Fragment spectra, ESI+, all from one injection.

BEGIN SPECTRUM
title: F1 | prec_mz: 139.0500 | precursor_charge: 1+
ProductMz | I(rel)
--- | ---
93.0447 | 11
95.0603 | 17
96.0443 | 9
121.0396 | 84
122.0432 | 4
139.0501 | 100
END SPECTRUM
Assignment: Neutral formula C6H6N2O2 ([M+H]+); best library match Urocanic acid, SMILES O=C(O)C=Cc1c[nH]cn1. tR 0.3 min.
Peak assignments: m/z 93.0447 C5H5N2+ | m/z 95.0603 C5H7N2+ | m/z 121.0396 C6H5N2O+ | m/z 139.0501 C6H7N2O2+ precursor

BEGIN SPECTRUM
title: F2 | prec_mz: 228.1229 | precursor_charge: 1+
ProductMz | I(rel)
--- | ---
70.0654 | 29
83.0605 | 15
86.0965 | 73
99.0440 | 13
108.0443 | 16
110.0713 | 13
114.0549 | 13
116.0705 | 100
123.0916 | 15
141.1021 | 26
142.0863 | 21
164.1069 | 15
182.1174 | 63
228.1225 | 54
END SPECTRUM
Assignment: Composition C11H18NO4+; not identified further. tR 0.4 min.
Peak assignments: m/z 70.0654 C4H8N+ | m/z 86.0965 C5H12N+ | m/z 99.0440 C5H7O2+ | m/z 108.0443 C6H6NO+ | m/z 114.0549 C5H8NO2+ | m/z 116.0705 C5H10NO2+ | m/z 142.0863 C7H12NO2+ | m/z 164.1069 C10H14NO+ | m/z 182.1174 C10H16NO2+ | m/z 228.1225 C11H18NO4+ precursor

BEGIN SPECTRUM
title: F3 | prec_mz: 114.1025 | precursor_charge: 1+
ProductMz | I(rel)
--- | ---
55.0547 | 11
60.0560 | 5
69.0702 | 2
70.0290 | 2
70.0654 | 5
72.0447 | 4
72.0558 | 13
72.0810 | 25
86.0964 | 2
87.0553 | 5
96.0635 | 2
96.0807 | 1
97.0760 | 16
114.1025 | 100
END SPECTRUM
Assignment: Composition C5H12N3+; not identified further. tR 0.4 min.
Peak assignments: m/z 55.0547 C4H7+ | m/z 70.0654 C4H8N+ | m/z 72.0810 C4H10N+ | m/z 97.0760 C5H9N2+ | m/z 114.1025 C5H12N3+ precursor

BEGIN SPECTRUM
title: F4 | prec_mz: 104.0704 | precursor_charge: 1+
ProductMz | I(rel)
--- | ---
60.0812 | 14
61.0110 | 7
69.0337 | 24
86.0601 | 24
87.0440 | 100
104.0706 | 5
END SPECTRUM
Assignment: gamma-Aminobutyric acid, C4H9NO2, [M+H]+, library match (level 2). SMILES NCCCC(=O)O Could also be 3-aminoisobutanoic acid (CC(CN)C(=O)O). tR 0.4 min.
Peak assignments: m/z 60.0812 C3H10N+ | m/z 69.0337 C4H5O+ | m/z 86.0601 C4H8NO+ | m/z 87.0440 C4H7O2+ | m/z 104.0706 C4H10NO2+ precursor

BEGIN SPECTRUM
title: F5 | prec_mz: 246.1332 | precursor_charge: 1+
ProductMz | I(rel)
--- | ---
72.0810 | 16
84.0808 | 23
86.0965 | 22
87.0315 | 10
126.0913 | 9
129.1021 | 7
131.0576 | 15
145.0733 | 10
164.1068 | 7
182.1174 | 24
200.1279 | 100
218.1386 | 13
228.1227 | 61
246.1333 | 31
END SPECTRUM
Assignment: Composition C11H20NO5+; not identified further. tR 0.4 min.
Peak assignments: m/z 72.0810 C4H10N+ | m/z 84.0808 C5H10N+ | m/z 86.0965 C5H12N+ | m/z 126.0913 C7H12NO+ | m/z 164.1068 C10H14NO+ | m/z 182.1174 C10H16NO2+ | m/z 200.1279 C10H18NO3+ | m/z 218.1386 C10H20NO4+ | m/z 228.1227 C11H18NO4+ | m/z 246.1333 C11H20NO5+ precursor

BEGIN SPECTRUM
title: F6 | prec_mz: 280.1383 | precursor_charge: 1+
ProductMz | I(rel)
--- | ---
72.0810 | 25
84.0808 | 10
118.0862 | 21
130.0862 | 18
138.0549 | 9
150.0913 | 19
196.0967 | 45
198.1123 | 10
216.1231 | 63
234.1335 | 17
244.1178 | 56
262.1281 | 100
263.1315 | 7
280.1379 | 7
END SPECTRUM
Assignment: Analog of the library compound (CC(C)(C)C(N)C(=O)OCC(=O)C(O)C(O)C(O)CO); mass difference -14.0157, -CH2. That gives C11H21NO7 ([M+H]+). The scaffold is a hypothesis. tR 0.4 min.
Peak assignments: m/z 72.0810 C4H10N+ | m/z 84.0808 C5H10N+ | m/z 118.0862 C5H12NO2+ | m/z 130.0862 C6H12NO2+ | m/z 150.0913 C9H12NO+ | m/z 196.0967 C10H14NO3+ | m/z 198.1123 C10H16NO3+ | m/z 216.1231 C10H18NO4+ | m/z 234.1335 C10H20NO5+ | m/z 244.1178 C11H18NO5+ | m/z 262.1281 C11H20NO6+ | m/z 280.1379 C11H22NO7+ precursor

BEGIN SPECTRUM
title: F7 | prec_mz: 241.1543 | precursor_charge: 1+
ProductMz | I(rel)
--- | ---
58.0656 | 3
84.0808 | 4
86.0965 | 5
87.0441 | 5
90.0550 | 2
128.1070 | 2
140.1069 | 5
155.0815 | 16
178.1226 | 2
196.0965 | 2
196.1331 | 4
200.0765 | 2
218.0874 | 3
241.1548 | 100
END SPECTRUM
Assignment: Composition C12H21N2O3+; not identified further. tR 0.4 min.
Peak assignments: m/z 58.0656 C3H8N+ | m/z 84.0808 C5H10N+ | m/z 86.0965 C5H12N+ | m/z 87.0441 C4H7O2+ | m/z 90.0550 C3H8NO2+ | m/z 128.1070 C7H14NO+ | m/z 140.1069 C8H14NO+ | m/z 155.0815 C7H11N2O2+ | m/z 178.1226 C11H16NO+ | m/z 196.0965 C10H14NO3+ | m/z 196.1331 C11H18NO2+ | m/z 241.1548 C12H21N2O3+ precursor

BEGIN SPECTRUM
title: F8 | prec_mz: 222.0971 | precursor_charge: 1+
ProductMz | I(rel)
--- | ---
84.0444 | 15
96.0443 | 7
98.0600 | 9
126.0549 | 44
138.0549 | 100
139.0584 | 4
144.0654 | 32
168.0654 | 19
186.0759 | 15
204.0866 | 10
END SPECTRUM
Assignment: C8H15NO6, seen as [M+H]+. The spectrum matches N-acetylglucosamine, CC(=O)NC1C(O)OC(CO)C(O)C1O (MSI level 2). Alternative with the same formula: N-Acetyl-D-Mannosamine (CC(=O)NC(C=O)C(O)C(O)C(O)CO). tR 0.3 min.
Peak assignments: m/z 84.0444 C4H6NO+ | m/z 96.0443 C5H6NO+ | m/z 98.0600 C5H8NO+ | m/z 126.0549 C6H8NO2+ | m/z 138.0549 C7H8NO2+ | m/z 144.0654 C6H10NO3+ | m/z 168.0654 C8H10NO3+ | m/z 186.0759 C8H12NO4+ | m/z 204.0866 C8H14NO5+

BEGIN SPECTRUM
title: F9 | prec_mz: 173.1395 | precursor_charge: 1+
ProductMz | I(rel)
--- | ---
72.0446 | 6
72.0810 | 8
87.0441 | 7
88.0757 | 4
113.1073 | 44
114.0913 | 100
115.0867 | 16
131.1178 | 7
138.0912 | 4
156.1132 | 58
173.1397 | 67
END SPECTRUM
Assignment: Acetylagmatine, C7H16N4O, [M+H]+, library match (level 2). SMILES CC(=O)NCCCCN=C(N)N No standard was run, so an isomer is possible. tR 0.4 min.
Peak assignments: m/z 113.1073 C6H13N2+ | m/z 114.0913 C6H12NO+ from *CCCCNC(C)=O | m/z 115.0867 C5H11N2O+ | m/z 131.1178 C6H15N2O+ | m/z 156.1132 C7H14N3O+ | m/z 173.1397 C7H17N4O+ precursor

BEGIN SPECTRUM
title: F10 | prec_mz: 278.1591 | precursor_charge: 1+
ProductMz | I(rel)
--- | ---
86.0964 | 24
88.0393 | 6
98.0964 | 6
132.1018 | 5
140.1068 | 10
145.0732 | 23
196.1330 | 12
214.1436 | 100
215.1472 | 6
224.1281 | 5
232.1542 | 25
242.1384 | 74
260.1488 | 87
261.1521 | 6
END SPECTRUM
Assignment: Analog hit: a known compound | CC(C)CC(NC(C=O)C(O)C(O)C(O)CO)C(=O)O | [M+H]+ | delta -15.9949 | -O. Formula C12H23NO6, [M+H]+. The link is tentative. tR 0.4 min.
Peak assignments: m/z 86.0964 C5H12N+ | m/z 132.1018 C6H14NO2+ | m/z 140.1068 C8H14NO+ | m/z 196.1330 C11H18NO2+ | m/z 214.1436 C11H20NO3+ | m/z 224.1281 C12H18NO3+ | m/z 232.1542 C11H22NO4+ | m/z 242.1384 C12H20NO4+ | m/z 260.1488 C12H22NO5+

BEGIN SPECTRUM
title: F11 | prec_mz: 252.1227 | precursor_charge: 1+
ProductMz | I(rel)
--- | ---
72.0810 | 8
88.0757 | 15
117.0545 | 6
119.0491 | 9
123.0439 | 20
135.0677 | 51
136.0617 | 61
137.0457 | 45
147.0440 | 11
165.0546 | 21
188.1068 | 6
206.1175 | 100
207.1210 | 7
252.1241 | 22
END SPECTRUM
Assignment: Likely formula C13H17NO4 ([M+H]+, ion C13H18NO4+). tR 0.4 min.
Ranked candidates for C13H17NO4 [M+H]+: CC(=O)C(C)NC(Cc1ccc(O)cc1)C(=O)O (in silico) 0.17 | CC(C)(C=O)NC(Cc1ccc(O)cc1)C(=O)O (in silico) 0.03 | other 0.80
Peak assignments: m/z 72.0810 C4H10N+ | m/z 88.0757 C4H10NO+ | m/z 117.0545 C5H9O3+ | m/z 119.0491 C8H7O+ | m/z 123.0439 C7H7O2+ | m/z 135.0677 C8H9NO+• | m/z 147.0440 C9H7O2+ | m/z 165.0546 C9H9O3+ | m/z 188.1068 C12H14NO+ | m/z 206.1175 C12H16NO2+ | m/z 252.1241 C13H18NO4+ precursor

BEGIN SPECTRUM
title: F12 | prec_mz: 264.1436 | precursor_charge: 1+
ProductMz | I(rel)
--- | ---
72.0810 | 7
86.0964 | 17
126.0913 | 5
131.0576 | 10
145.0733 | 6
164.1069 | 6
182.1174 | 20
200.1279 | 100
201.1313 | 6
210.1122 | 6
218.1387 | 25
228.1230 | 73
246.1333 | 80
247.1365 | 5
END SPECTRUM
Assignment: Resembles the [M+H]+ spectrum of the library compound (CC(C)CC(NC(C=O)C(O)C(O)C(O)CO)C(=O)O, m/z 294.1547); the precursor differs by -CH2O. Likely C11H21NO6, observed as [M+H]+. The link is tentative. tR 0.4 min.
Peak assignments: m/z 86.0964 C5H12N+ | m/z 164.1069 C10H14NO+ | m/z 182.1174 C10H16NO2+ | m/z 200.1279 C10H18NO3+ | m/z 210.1122 C11H16NO3+ | m/z 218.1387 C10H20NO4+ | m/z 228.1230 C11H18NO4+ | m/z 246.1333 C11H20NO5+

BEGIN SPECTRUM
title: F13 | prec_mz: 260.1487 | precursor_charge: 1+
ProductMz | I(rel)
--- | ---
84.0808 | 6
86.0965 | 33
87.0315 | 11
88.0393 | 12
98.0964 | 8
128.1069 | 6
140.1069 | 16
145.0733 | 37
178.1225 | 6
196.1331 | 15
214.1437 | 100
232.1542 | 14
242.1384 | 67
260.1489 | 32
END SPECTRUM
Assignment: Composition C12H22NO5+; not identified further. Likely class: Carboxylic acids and derivatives. tR 0.4 min.
Peak assignments: m/z 84.0808 C5H10N+ | m/z 86.0965 C5H12N+ | m/z 88.0393 C3H6NO2+ | m/z 98.0964 C6H12N+ | m/z 128.1069 C7H14NO+ | m/z 140.1069 C8H14NO+ | m/z 178.1225 C11H16NO+ | m/z 196.1331 C11H18NO2+ | m/z 214.1437 C11H20NO3+ | m/z 232.1542 C11H22NO4+ | m/z 242.1384 C12H20NO4+ | m/z 260.1489 C12H22NO5+ precursor

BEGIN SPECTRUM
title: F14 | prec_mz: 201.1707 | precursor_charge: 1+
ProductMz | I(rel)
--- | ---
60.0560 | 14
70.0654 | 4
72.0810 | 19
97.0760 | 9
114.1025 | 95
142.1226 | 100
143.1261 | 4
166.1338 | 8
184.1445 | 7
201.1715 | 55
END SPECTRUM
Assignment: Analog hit: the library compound | CC(O)CNCCc1c[nH]cn1 | [M+NH4]+ | delta +14.0157 | +CH2. Formula C9H17N3O, [M+NH4]+. Reads as one more CH2 (methylated form or homolog). tR 0.3 min.
Peak assignments: m/z 70.0654 C4H8N+ | m/z 72.0810 C4H10N+ | m/z 97.0760 C5H9N2+ | m/z 114.1025 C5H12N3+ | m/z 142.1226 C8H16NO+ | m/z 166.1338 C9H16N3+ | m/z 184.1445 C9H18N3O+ | m/z 201.1715 C9H21N4O+ precursor

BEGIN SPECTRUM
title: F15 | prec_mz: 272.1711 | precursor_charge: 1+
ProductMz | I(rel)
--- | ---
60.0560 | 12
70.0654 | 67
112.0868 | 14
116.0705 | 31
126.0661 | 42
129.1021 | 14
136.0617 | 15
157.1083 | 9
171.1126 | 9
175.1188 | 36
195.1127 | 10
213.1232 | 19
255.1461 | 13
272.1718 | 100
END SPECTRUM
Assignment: C11H21N5O3, [M+H]+: Prolylarginine or an isomer (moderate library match). N=C(N)NCCCC(NC(=O)C1CCCN1)C(=O)O. tR 0.4 min.
Peak assignments: m/z 70.0654 C4H8N+ | m/z 112.0868 C5H10N3+ | m/z 116.0705 C5H10NO2+ | m/z 136.0617 C5H6N5+ | m/z 157.1083 C6H13N4O+ | m/z 175.1188 C6H15N4O2+ | m/z 195.1127 C10H15N2O2+ | m/z 213.1232 C10H17N2O3+ | m/z 255.1461 C11H19N4O3+ | m/z 272.1718 C11H22N5O3+ precursor

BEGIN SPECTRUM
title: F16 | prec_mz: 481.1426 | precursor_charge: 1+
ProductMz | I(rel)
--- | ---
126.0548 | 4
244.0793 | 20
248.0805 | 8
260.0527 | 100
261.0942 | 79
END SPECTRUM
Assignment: No confident match or formula. tR 0.3 min.

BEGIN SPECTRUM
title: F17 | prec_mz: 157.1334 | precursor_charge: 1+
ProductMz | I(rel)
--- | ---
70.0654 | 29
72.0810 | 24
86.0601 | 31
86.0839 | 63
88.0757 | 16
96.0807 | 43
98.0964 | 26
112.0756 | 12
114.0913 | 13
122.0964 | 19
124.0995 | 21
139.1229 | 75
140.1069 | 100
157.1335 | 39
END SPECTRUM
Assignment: Composition C8H17N2O+; not identified further. tR 0.4 min.
Peak assignments: m/z 70.0654 C4H8N+ | m/z 72.0810 C4H10N+ | m/z 86.0601 C4H8NO+ | m/z 88.0757 C4H10NO+ | m/z 96.0807 C6H10N+ | m/z 98.0964 C6H12N+ | m/z 112.0756 C6H10NO+ | m/z 114.0913 C6H12NO+ | m/z 122.0964 C8H12N+ | m/z 139.1229 C8H15N2+ | m/z 140.1069 C8H14NO+ | m/z 157.1335 C8H17N2O+ precursor

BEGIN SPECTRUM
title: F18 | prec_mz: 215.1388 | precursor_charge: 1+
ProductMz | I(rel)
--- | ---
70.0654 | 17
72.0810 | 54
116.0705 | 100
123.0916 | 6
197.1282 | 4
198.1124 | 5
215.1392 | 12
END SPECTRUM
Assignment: [M+H]+ of Valylproline (C10H18N2O3); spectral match. CC(C)C(N)C(=O)N1CCCC1C(=O)O. tR 0.4 min.
Peak assignments: m/z 70.0654 C4H8N+ pyrrolinium (proline/pyrrolidine immonium) | m/z 72.0810 C4H10N+ valine immonium | m/z 116.0705 C5H10NO2+ from *N1CCCC1C(=O)O | m/z 215.1392 C10H19N2O3+ precursor

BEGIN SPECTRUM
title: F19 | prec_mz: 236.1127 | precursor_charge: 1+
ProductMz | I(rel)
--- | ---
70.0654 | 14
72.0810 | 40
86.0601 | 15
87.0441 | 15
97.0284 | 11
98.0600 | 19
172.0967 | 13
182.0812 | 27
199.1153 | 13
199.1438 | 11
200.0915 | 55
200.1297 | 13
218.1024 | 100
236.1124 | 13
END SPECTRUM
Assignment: Likely formula C9H17NO6 ([M+H]+, ion C9H18NO6+). tR 0.3 min.
Peak assignments: m/z 70.0654 C4H8N+ | m/z 72.0810 C4H10N+ | m/z 86.0601 C4H8NO+ | m/z 87.0441 C4H7O2+ | m/z 97.0284 C5H5O2+ | m/z 98.0600 C5H8NO+ | m/z 172.0967 C8H14NO3+ | m/z 182.0812 C9H12NO3+ | m/z 200.0915 C9H14NO4+ | m/z 218.1024 C9H16NO5+ | m/z 236.1124 C9H18NO6+ precursor

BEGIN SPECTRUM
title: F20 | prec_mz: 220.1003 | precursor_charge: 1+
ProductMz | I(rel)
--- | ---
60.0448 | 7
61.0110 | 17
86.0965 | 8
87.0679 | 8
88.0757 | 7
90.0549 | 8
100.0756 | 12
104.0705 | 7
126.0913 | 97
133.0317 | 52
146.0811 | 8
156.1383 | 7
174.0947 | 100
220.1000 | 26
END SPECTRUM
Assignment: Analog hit: N-lactoyl-Methionine | CSCCC(NC(=O)C(C)O)C(=O)O | [M+H]+ | delta -1.9793 | +CH2 -O. That gives C9H17NO3S ([M+H]+). The formula is firmer than the structure. tR 0.4 min.
Peak assignments: m/z 61.0110 C2H5S+ | m/z 100.0756 C5H10NO+ | m/z 126.0913 C7H12NO+ | m/z 133.0317 C5H9O2S+ | m/z 174.0947 C8H16NOS+ | m/z 220.1000 C9H18NO3S+ precursor

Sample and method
Organism: Homo sapiens
Acquired on: Q Exactive
Study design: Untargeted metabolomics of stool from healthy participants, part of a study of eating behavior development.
Material: stool
Extract: ethanol-water (9:1)
Method: C18 RP-UHPLC, Q Exactive, positive mode
Clinical group: healthy
Title: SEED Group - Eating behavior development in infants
